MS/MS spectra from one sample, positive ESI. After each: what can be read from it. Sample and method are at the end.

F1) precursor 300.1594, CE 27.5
81.071;29 [C6H9+] 95.086;19 [C7H11+] 109.102;28 [C8H13+] 123.117;26 [C9H15+] 132.102;22 [C6H14NO2+] 133.029;38 [C8H5O2+] 135.044;69 [C8H7O2+] 151.039;19 [C8H7O3+] 171.080;19 [C12H11O+] 174.055;32 [C10H8NO2+] 178.050;71 [C9H8NO3+] 227.143;25 [C16H19O+ (loss of C2H3NO2)] 255.138;100 [C17H19O2+ (loss of CH3NO)] 300.159;66 [C18H22NO3+ (precursor)].
ID: C18H22NO3+; most likely C18H21NO3 as [M+H]+. No structure assigned. Confidence 0.80.

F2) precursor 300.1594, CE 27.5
67.055;9 [C5H7+] 72.009;14 [C2H2NO2+] 79.055;10 [C6H7+] 81.071;31 [C6H9+] 95.086;15 [C7H11+] 107.050;9 [C7H7O+] 109.102;26 [C8H13+] 121.101;11 [C9H13+] 123.117;31 [C9H15+] 134.037;9 135.044;73 [C8H7O2+] 178.050;100 [C9H8NO3+] 255.138;21 [C17H19O2+ (loss of CH3NO)] 300.160;47 [C18H22NO3+ (precursor)].
ID: C18H22NO3+; most likely C18H21NO3 as [M+H]+. No structure assigned. Confidence 0.82.

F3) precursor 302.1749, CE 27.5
142.065;45 [C10H8N+] 143.073;10 [C10H9N+•] 156.081;10 [C11H10N+] 160.076;14 [C10H10NO+] 181.089;65 [C13H11N+•] 184.112;15 [C13H14N+] 196.112;24 [C14H14N+] 212.107;19 [C14H14NO+ (loss of C4H10O2)] 214.123;100 [C14H16NO+ (loss of C4H8O2)] 230.118;9 [C14H16NO2+ (loss of C4H8O)] 242.118;32 [C15H16NO2+ (loss of C3H8O)] 256.170;14 [C17H22NO+ (loss of CH2O2)] 266.154;7 [C18H20NO+ (loss of 2 H2O)] 284.164;23 [C18H22NO2+ (loss of H2O)].
ID: C18H24NO3+; most likely C18H23NO3 as [M+H]+. No structure assigned. Class: Indoles and derivatives. Confidence 0.93.

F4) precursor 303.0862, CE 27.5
83.050;32 [C5H7O+] 145.028;37 [C9H5O2+] 147.044;19 [C9H7O2+] 153.018;37 [C7H5O4+] 173.023;81 174.031;29 [C10H6O3+•] 201.018;100 202.026;92 [C11H6O4+•] 203.034;89 [C11H7O4+] 229.050;15 [C13H9O4+ (loss of C3H6O2)] 243.065;88 [C14H11O4+ (loss of C2H4O2)] 257.081;16 [C15H13O4+ (loss of CH2O2)] 285.076;80 [C16H13O5+ (loss of H2O)] 303.085;34 [C16H15O6+ (precursor)].
ID: C16H15O6+; most likely C16H14O6 as [M+H]+. No structure assigned. Class: Coumarins and derivatives. Confidence 0.98.
Chance of each structure for C16H14O6 [M+H]+: CC(C)(O)C(=O)COc1c2occc2cc2ccc(=O)oc12 (in silico), p=0.05; C=C(C)C(COc1c2occc2cc2ccc(=O)oc12)OO, p=0.05; CC(C)(C=COc1c2occc2cc2ccc(=O)oc12)OO, p=0.03; not listed, p=0.87

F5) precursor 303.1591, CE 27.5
81.071;32 [C6H9+] 91.055;26 [C7H7+] 93.071;26 [C7H9+] 95.086;29 [C7H11+] 107.086;26 [C8H11+] 163.039;100 [C9H7O3+] 165.070;40 [C13H9+] 179.034;50 [C9H7O4+] 181.050;59 [C9H9O4+] 183.081;46 [C13H11O+] 211.075;43 243.101;31 [C15H15O3+ (loss of C3H8O)] 271.097;58 303.159;38 [C18H23O4+ (precursor)].
ID: Composition C18H23O4+; not identified further. Confidence 0.98.

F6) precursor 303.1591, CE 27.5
69.071;31 [C5H9+] 81.071;22 [C6H9+] 95.086;19 [C7H11+] 123.044;32 [C7H7O2+] 135.044;30 [C8H7O2+] 161.024;24 [C9H5O3+] 163.039;27 [C9H7O3+] 179.034;100 [C9H7O4+] 181.050;33 [C9H9O4+] 211.075;19 221.081;23 [C12H13O4+ (loss of C6H10)] 257.154;98 [C17H21O2+ (loss of CH2O2)] 271.097;24 303.159;80 [C18H23O4+ (precursor)].
ID: Composition C18H23O4+; not identified further. Confidence 0.99.

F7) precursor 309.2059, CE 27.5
57.034;34 [C3H5O+] 67.055;27 [C5H7+] 79.055;15 [C6H7+] 81.070;12 [C6H9+] 85.065;33 [C5H9O+] 91.055;13 [C7H7+] 93.070;10 [C7H9+] 95.050;38 [C6H7O+] 107.086;10 [C8H11+] 109.065;39 [C7H9O+] 113.060;100 [C6H9O2+] 135.081;33 [C9H11O+] 273.184;16 291.195;44 [C18H27O3+ (loss of H2O)].
ID: Composition C18H29O4+; not identified further. Confidence 0.97.

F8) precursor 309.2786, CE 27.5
55.055;30 [C4H7+] 67.055;35 [C5H7+] 69.071;82 [C5H9+] 81.071;100 [C6H9+] 83.086;32 [C6H11+] 93.070;35 [C7H9+] 95.086;80 [C7H11+] 107.086;36 [C8H11+] 109.102;41 [C8H13+] 111.081;32 [C7H11O+] 121.101;23 [C9H13+] 123.117;38 [C9H15+] 291.268;24 [C20H35O+ (loss of H2O)] 309.278;28 [C20H37O2+ (precursor)].
ID: Composition C20H37O2+; not identified further. Class: Fatty Acyls. Confidence 1.00.

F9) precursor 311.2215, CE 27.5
55.055;12 [C4H7+] 67.055;5 [C5H7+] 71.086;10 [C5H11+] 79.055;5 [C6H7+] 81.070;5 [C6H9+] 83.086;5 [C6H11+] 97.102;10 [C7H13+] 99.081;6 [C6H11O+] 121.065;5 [C8H9O+] 125.096;7 [C8H13O+] 189.112;4 [C9H17O4+] 237.113;4 275.200;5 [C18H27O2+ (loss of 2 H2O)] 293.211;100 [C18H29O3+ (loss of H2O)].
ID: Composition C18H31O4+; not identified further. Confidence 1.00.

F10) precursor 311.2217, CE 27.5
55.055;70 [C4H7+] 67.055;96 [C5H7+] 69.071;77 [C5H9+] 79.055;54 [C6H7+] 81.071;100 [C6H9+] 83.086;56 [C6H11+] 93.070;67 [C7H9+] 95.086;68 [C7H11+] 107.086;53 [C8H11+] 109.102;48 [C8H13+] 135.044;69 [C8H7O2+] 209.117;53 [C12H17O3+] 275.201;69 [C18H27O2+ (loss of 2 H2O)] 293.211;81 [C18H29O3+ (loss of H2O)].
ID: Composition C18H31O4+; not identified further. Confidence 1.00.

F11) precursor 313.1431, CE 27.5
69.071;9 [C5H9+] 91.055;10 [C7H7+] 131.049;12 [C9H7O+] 147.044;16 [C9H7O2+] 159.044;10 [C10H7O2+] 175.039;100 [C10H7O3+] 187.039;52 [C11H7O3+] 199.039;15 [C12H7O3+] 226.062;31 [C14H10O3+•] 229.086;21 [C14H13O3+ (loss of C5H8O)] 241.086;94 [C15H13O3+ (loss of C4H8O)] 243.102;26 [C15H15O3+ (loss of C4H6O)] 295.133;20 [C19H19O3+ (loss of H2O)] 313.143;22 [C19H21O4+ (precursor)].
ID: Composition C19H21O4+; not identified further. Class: Coumarins and derivatives. Confidence 1.00.

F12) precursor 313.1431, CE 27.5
69.071;9 [C5H9+] 91.055;10 [C7H7+] 131.049;12 [C9H7O+] 147.044;18 [C9H7O2+] 159.044;11 [C10H7O2+] 175.039;100 [C10H7O3+] 187.039;53 [C11H7O3+] 199.039;15 [C12H7O3+] 226.062;31 [C14H10O3+•] 229.086;21 [C14H13O3+ (loss of C5H8O)] 241.086;85 [C15H13O3+ (loss of C4H8O)] 243.102;29 [C15H15O3+ (loss of C4H6O)] 295.133;21 [C19H19O3+ (loss of H2O)] 313.143;23 [C19H21O4+ (precursor)].
ID: Composition C19H21O4+; not identified further. Class: Coumarins and derivatives. Confidence 1.00.

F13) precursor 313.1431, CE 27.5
69.071;8 [C5H9+] 91.055;9 [C7H7+] 131.049;12 [C9H7O+] 147.044;15 [C9H7O2+] 159.044;9 [C10H7O2+] 175.039;100 [C10H7O3+] 187.039;48 [C11H7O3+] 199.039;15 [C12H7O3+] 226.062;25 [C14H10O3+•] 229.086;18 [C14H13O3+ (loss of C5H8O)] 241.086;71 [C15H13O3+ (loss of C4H8O)] 243.102;26 [C15H15O3+ (loss of C4H6O)] 295.133;19 [C19H19O3+ (loss of H2O)] 313.143;21 [C19H21O4+ (precursor)].
ID: Composition C19H21O4+; not identified further. Class: Coumarins and derivatives. Confidence 1.00.

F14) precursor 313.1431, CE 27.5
69.071;13 [C5H9+] 91.055;16 [C7H7+] 131.049;20 [C9H7O+] 147.044;22 [C9H7O2+] 159.044;14 [C10H7O2+] 175.039;100 [C10H7O3+] 187.039;59 [C11H7O3+] 199.039;18 [C12H7O3+] 226.062;47 [C14H10O3+•] 229.086;22 [C14H13O3+ (loss of C5H8O)] 241.086;100 [C15H13O3+ (loss of C4H8O)] 243.102;29 [C15H15O3+ (loss of C4H6O)] 295.133;26 [C19H19O3+ (loss of H2O)] 313.143;32 [C19H21O4+ (precursor)].
ID: Composition C19H21O4+; not identified further. Class: Coumarins and derivatives. Confidence 1.00.

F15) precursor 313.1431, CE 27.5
69.071;18 [C5H9+] 131.049;18 [C9H7O+] 159.044;20 [C10H7O2+] 175.039;100 [C10H7O3+] 187.039;60 [C11H7O3+] 199.039;23 [C12H7O3+] 213.055;17 [C13H9O3+] 226.062;19 [C14H10O3+•] 229.086;26 [C14H13O3+ (loss of C5H8O)] 241.086;74 [C15H13O3+ (loss of C4H8O)] 243.102;39 [C15H15O3+ (loss of C4H6O)] 245.081;26 [C14H13O4+ (loss of C5H8)] 295.133;19 [C19H19O3+ (loss of H2O)] 313.143;50 [C19H21O4+ (precursor)].
ID: Composition C19H21O4+; not identified further. Class: Coumarins and derivatives. Confidence 1.00.

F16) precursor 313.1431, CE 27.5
69.071;10 [C5H9+] 131.049;15 [C9H7O+] 147.044;17 [C9H7O2+] 159.044;15 [C10H7O2+] 175.039;100 [C10H7O3+] 187.039;54 [C11H7O3+] 199.039;25 [C12H7O3+] 213.055;14 [C13H9O3+] 226.062;31 [C14H10O3+•] 229.086;25 [C14H13O3+ (loss of C5H8O)] 241.086;93 [C15H13O3+ (loss of C4H8O)] 243.102;30 [C15H15O3+ (loss of C4H6O)] 295.133;20 [C19H19O3+ (loss of H2O)] 313.143;32 [C19H21O4+ (precursor)].
ID: Composition C19H21O4+; not identified further. Class: Coumarins and derivatives. Confidence 1.00.

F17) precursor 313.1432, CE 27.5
69.071;10 [C5H9+] 91.055;10 [C7H7+] 131.049;13 [C9H7O+] 147.044;15 [C9H7O2+] 159.044;10 [C10H7O2+] 175.039;88 [C10H7O3+] 187.039;51 [C11H7O3+] 199.039;17 [C12H7O3+] 226.062;39 [C14H10O3+•] 229.086;21 [C14H13O3+ (loss of C5H8O)] 241.086;100 [C15H13O3+ (loss of C4H8O)] 243.102;28 [C15H15O3+ (loss of C4H6O)] 295.133;21 [C19H19O3+ (loss of H2O)] 313.143;27 [C19H21O4+ (precursor)].
ID: Composition C19H21O4+; not identified further. Class: Coumarins and derivatives. Confidence 1.00.

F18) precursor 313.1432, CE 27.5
57.071;21 [C4H9+] 69.071;16 [C5H9+] 131.049;15 [C9H7O+] 147.044;21 [C9H7O2+] 159.044;14 [C10H7O2+] 175.039;100 [C10H7O3+] 187.039;53 [C11H7O3+] 199.039;16 [C12H7O3+] 226.062;30 [C14H10O3+•] 229.086;23 [C14H13O3+ (loss of C5H8O)] 241.086;87 [C15H13O3+ (loss of C4H8O)] 243.101;31 [C15H15O3+ (loss of C4H6O)] 295.133;20 [C19H19O3+ (loss of H2O)] 313.143;32 [C19H21O4+ (precursor)].
ID: Composition C19H21O4+; not identified further. Class: Coumarins and derivatives. Confidence 1.00.

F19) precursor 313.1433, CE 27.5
69.071;9 [C5H9+] 91.055;11 [C7H7+] 131.049;15 [C9H7O+] 147.044;18 [C9H7O2+] 159.044;10 [C10H7O2+] 175.039;100 [C10H7O3+] 187.039;50 [C11H7O3+] 199.039;19 [C12H7O3+] 226.062;34 [C14H10O3+•] 229.086;23 [C14H13O3+ (loss of C5H8O)] 241.086;89 [C15H13O3+ (loss of C4H8O)] 243.102;30 [C15H15O3+ (loss of C4H6O)] 295.133;21 [C19H19O3+ (loss of H2O)] 313.143;27 [C19H21O4+ (precursor)].
ID: Composition C19H21O4+; not identified further. Class: Coumarins and derivatives. Confidence 1.00.

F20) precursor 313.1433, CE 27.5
59.050;20 [C3H7O+] 69.071;18 [C5H9+] 131.049;20 [C9H7O+] 147.044;19 [C9H7O2+] 159.044;24 [C10H7O2+] 175.039;100 [C10H7O3+] 187.039;60 [C11H7O3+] 199.039;26 [C12H7O3+] 213.055;29 [C13H9O3+] 229.086;30 [C14H13O3+ (loss of C5H8O)] 241.086;54 [C15H13O3+ (loss of C4H8O)] 243.102;46 [C15H15O3+ (loss of C4H6O)] 245.081;27 [C14H13O4+ (loss of C5H8)] 313.144;40 [C19H21O4+ (precursor)].
ID: Composition C19H21O4+; not identified further. Class: Coumarins and derivatives. Confidence 1.00.

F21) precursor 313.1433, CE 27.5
131.049;16 [C9H7O+] 147.044;17 [C9H7O2+] 159.044;16 [C10H7O2+] 175.039;100 [C10H7O3+] 187.039;56 [C11H7O3+] 199.039;23 [C12H7O3+] 213.055;16 [C13H9O3+] 226.063;18 [C14H10O3+•] 229.086;25 [C14H13O3+ (loss of C5H8O)] 241.086;70 [C15H13O3+ (loss of C4H8O)] 243.102;36 [C15H15O3+ (loss of C4H6O)] 245.081;15 [C14H13O4+ (loss of C5H8)] 295.133;16 [C19H19O3+ (loss of H2O)] 313.143;27 [C19H21O4+ (precursor)].
ID: Composition C19H21O4+; not identified further. Class: Coumarins and derivatives. Confidence 1.00.

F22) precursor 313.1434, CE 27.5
57.071;20 [C4H9+] 71.086;14 [C5H11+] 131.049;16 [C9H7O+] 147.044;15 [C9H7O2+] 175.039;100 [C10H7O3+] 187.039;57 [C11H7O3+] 199.039;19 [C12H7O3+] 213.055;13 [C13H9O3+] 226.063;21 [C14H10O3+•] 229.086;22 [C14H13O3+ (loss of C5H8O)] 241.086;82 [C15H13O3+ (loss of C4H8O)] 243.102;32 [C15H15O3+ (loss of C4H6O)] 295.133;20 [C19H19O3+ (loss of H2O)] 313.143;36 [C19H21O4+ (precursor)].
ID: Composition C19H21O4+; not identified further. Class: Coumarins and derivatives. Confidence 1.00.

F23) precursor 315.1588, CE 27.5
55.055;9 [C4H7+] 57.071;8 [C4H9+] 59.050;18 [C3H7O+] 67.055;6 [C5H7+] 85.065;8 [C5H9O+] 91.055;11 [C7H7+] 147.044;22 [C9H7O2+] 175.039;100 [C10H7O3+] 177.055;21 [C10H9O3+] 187.039;15 [C11H7O3+] 189.055;18 [C11H9O3+] 231.102;32 [C14H15O3+ (loss of C5H8O)] 259.097;14 [C15H15O4+ (loss of C4H8)] 315.160;32 [C19H23O4+ (precursor)].
ID: C19H23O4+; most likely C19H22O4 as [M+H]+. No structure assigned. Class: Coumarins and derivatives. Confidence 0.80.
Chance of each structure for C19H22O4 [M+H]+: CC(C)=CCc1c(OCC2OC2(C)C)ccc2ccc(=O)oc12, p=0.19; not listed, p=0.81

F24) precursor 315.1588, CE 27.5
55.055;9 [C4H7+] 57.071;10 [C4H9+] 59.050;17 [C3H7O+] 85.065;9 [C5H9O+] 91.055;8 [C7H7+] 119.049;5 [C8H7O+] 147.044;20 [C9H7O2+] 175.039;100 [C10H7O3+] 177.055;20 [C10H9O3+] 187.039;14 [C11H7O3+] 189.055;17 [C11H9O3+] 231.102;30 [C14H15O3+ (loss of C5H8O)] 259.096;10 [C15H15O4+ (loss of C4H8)] 315.159;23 [C19H23O4+ (precursor)].
ID: C19H23O4+; most likely C19H22O4 as [M+H]+. No structure assigned. Class: Coumarins and derivatives. Confidence 0.81.
Chance of each structure for C19H22O4 [M+H]+: CC(C)=CCc1c(OCC2OC2(C)C)ccc2ccc(=O)oc12, p=0.19; not listed, p=0.81

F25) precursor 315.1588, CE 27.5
55.055;7 [C4H7+] 57.071;10 [C4H9+] 59.050;18 [C3H7O+] 85.065;9 [C5H9O+] 91.055;11 [C7H7+] 119.049;6 [C8H7O+] 147.044;19 [C9H7O2+] 175.039;100 [C10H7O3+] 177.055;20 [C10H9O3+] 187.039;12 [C11H7O3+] 189.055;17 [C11H9O3+] 231.102;24 [C14H15O3+ (loss of C5H8O)] 259.097;5 [C15H15O4+ (loss of C4H8)] 315.159;16 [C19H23O4+ (precursor)].
ID: C19H23O4+; most likely C19H22O4 as [M+H]+. No structure assigned. Class: Coumarins and derivatives. Confidence 0.81.
Chance of each structure for C19H22O4 [M+H]+: CC(C)=CCc1c(OCC2OC2(C)C)ccc2ccc(=O)oc12, p=0.19; not listed, p=0.81

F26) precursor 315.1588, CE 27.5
109.029;5 [C6H5O2+] 185.096;11 [C13H13O+] 201.091;7 [C13H13O2+] 213.091;34 [C14H13O2+] 227.107;8 [C15H15O2+ (loss of C4H8O2)] 227.143;13 [C16H19O+ (loss of C3H4O3)] 237.128;8 [C17H17O+ (loss of C2H6O3)] 240.114;8 255.138;100 [C17H19O2+ (loss of C2H4O2)] 256.142;5 269.154;7 [C18H21O2+ (loss of CH2O2)] 273.149;7 [C17H21O3+ (loss of C2H2O)] 297.148;12 [C19H21O3+ (loss of H2O)] 315.159;77 [C19H23O4+ (precursor)].
ID: Composition C19H23O4+; not identified further. Confidence 1.00.

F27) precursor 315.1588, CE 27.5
109.029;5 [C6H5O2+] 185.096;11 [C13H13O+] 201.091;7 [C13H13O2+] 213.091;34 [C14H13O2+] 227.107;8 [C15H15O2+ (loss of C4H8O2)] 227.143;13 [C16H19O+ (loss of C3H4O3)] 237.128;8 [C17H17O+ (loss of C2H6O3)] 240.114;8 255.138;100 [C17H19O2+ (loss of C2H4O2)] 256.142;5 269.154;7 [C18H21O2+ (loss of CH2O2)] 273.149;7 [C17H21O3+ (loss of C2H2O)] 297.148;12 [C19H21O3+ (loss of H2O)] 315.159;77 [C19H23O4+ (precursor)].
ID: Composition C19H23O4+; not identified further. Confidence 1.00.

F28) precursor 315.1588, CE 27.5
157.101;5 [C12H13+] 185.096;11 [C13H13O+] 201.091;5 [C13H13O2+] 213.091;39 [C14H13O2+] 227.107;10 [C15H15O2+ (loss of C4H8O2)] 227.143;14 [C16H19O+ (loss of C3H4O3)] 237.127;7 [C17H17O+ (loss of C2H6O3)] 240.114;9 255.102;5 [C16H15O3+ (loss of C3H8O)] 255.138;100 [C17H19O2+ (loss of C2H4O2)] 269.153;5 [C18H21O2+ (loss of CH2O2)] 273.149;8 [C17H21O3+ (loss of C2H2O)] 297.148;10 [C19H21O3+ (loss of H2O)] 315.159;86 [C19H23O4+ (precursor)].
ID: Composition C19H23O4+; not identified further. Confidence 1.00.

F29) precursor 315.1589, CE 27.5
157.101;4 [C12H13+] 185.096;11 [C13H13O+] 201.091;8 [C13H13O2+] 212.083;4 213.091;32 [C14H13O2+] 227.107;6 [C15H15O2+ (loss of C4H8O2)] 227.143;11 [C16H19O+ (loss of C3H4O3)] 237.127;11 [C17H17O+ (loss of C2H6O3)] 240.115;8 255.138;100 [C17H19O2+ (loss of C2H4O2)] 256.141;6 269.154;6 [C18H21O2+ (loss of CH2O2)] 297.149;10 [C19H21O3+ (loss of H2O)] 315.159;42 [C19H23O4+ (precursor)].
ID: Composition C19H23O4+; not identified further. Confidence 1.00.
Chance of each structure for C19H22O4 [M+H]+: CC1(C)C=Cc2cc3c(c(CCC(=O)O)c2O1)OC(C)(C)C=C3, p=0.18; Oxeglitazar, COc1ccc2c(c1)C(C=CC(C)=CC(=O)O)=CC(C)(C)CO2, p=0.07; not listed, p=0.75

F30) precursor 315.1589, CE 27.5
157.101;6 [C12H13+] 185.096;13 [C13H13O+] 213.091;40 [C14H13O2+] 225.091;5 [C15H13O2+ (loss of C4H10O2)] 227.107;9 [C15H15O2+ (loss of C4H8O2)] 227.143;15 [C16H19O+ (loss of C3H4O3)] 237.127;9 [C17H17O+ (loss of C2H6O3)] 240.114;8 255.103;5 255.138;100 [C17H19O2+ (loss of C2H4O2)] 256.141;5 269.153;6 [C18H21O2+ (loss of CH2O2)] 297.149;10 [C19H21O3+ (loss of H2O)] 315.159;63 [C19H23O4+ (precursor)].
ID: Composition C19H23O4+; not identified further. Confidence 1.00.

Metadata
Study organism: Citrus trifoliata
Acquired on: Q Exactive
Data set: Reference metabolome of Citrus trifoliata, several tissues, redundant spectra removed
